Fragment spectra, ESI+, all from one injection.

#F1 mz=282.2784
55.0550[11] [C4H7+]
57.0706[16] [C4H9+]
60.0451[29] [C2H6NO+]
69.0704[27] [C5H9+]
71.0861[13] [C5H11+]
83.0860[30] [C6H11+]
85.1016[14] [C6H13+]
91.8887[6]
97.1015[25] [C7H13+]
111.1170[16] [C8H15+]
125.1324[7] [C9H17+]
184.1290[4]
201.8770[4]
215.7853[3]
240.2681[36] [C16H34N+]
241.2715[8]
246.1299[4]
282.2785[100] [precursor]
The ion is C18H36NO+. Confidence 1.00. Observed at 492 s.
Possible structures (probability): 27% N-[(E)-hexadec-2-enyl]acetamide, CCCCCCCCCCCCCC=CCNC(C)=O as [M+H]+ | 8% N-[(2S,3R)-3-hydroxyhexadecan-2-yl]acetamide, CCCCCCCCCCCCCC(O)C(C)NC(C)=O as [M+H-H2O]+ | 65% not listed

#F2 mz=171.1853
58.0400[2]
67.0548[11] [C5H7+]
72.0450[3]
72.0814[5] [C4H10N+]
89.0714[3]
100.1123[100] [C6H14N+]
101.1157[4]
109.1014[18]
119.8467[2]
128.1436[5] [C8H18N+]
130.0612[3]
155.1066[4]
171.1854[5] [precursor]
C10H23N2+; most likely C10H22N2 as [M+H]+. No structure assigned. Confidence 0.91. Observed at 447 s.

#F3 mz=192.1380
65.9738[5]
91.8868[6]
119.0492[100] [C8H7O+]
120.0526[11]
135.0439[8]
192.1379[73] [precursor]
The ion is C12H18NO+. Confidence 1.00. Observed at 447 s.

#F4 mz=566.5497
56.0502[3]
57.0708[2]
60.0451[3]
71.9180[2]
81.0705[4] [C6H9+]
82.0656[6] [C5H8N+]
91.8888[4]
92.8801[2]
102.0179[3]
228.9769[3]
252.2687[12] [C17H34N+]
264.2680[100] [C18H34N+]
265.2719[22]
282.2789[12] [C18H36NO+]
283.2825[5]
312.8377[3]
427.6956[3]
519.5293[4]
Cer 18:1;O2/18:0, C36H71NO3, [M+H]+; ceramide by its class-specific fragments. Observed at 447 s.

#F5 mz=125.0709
58.9946[1]
81.0451[3] [C4H5N2+]
83.0607[4] [C4H7N2+]
84.0448[28] [C4H6NO+]
107.0605[3] [C6H7N2+]
109.0764[2]
125.0709[100] [precursor]
The ion is C6H9N2O+. Confidence 1.00. Observed at 463 s.

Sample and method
Acquired on: Q Exactive
Study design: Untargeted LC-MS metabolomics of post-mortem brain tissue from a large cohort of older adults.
Sample: run type: blank
Study: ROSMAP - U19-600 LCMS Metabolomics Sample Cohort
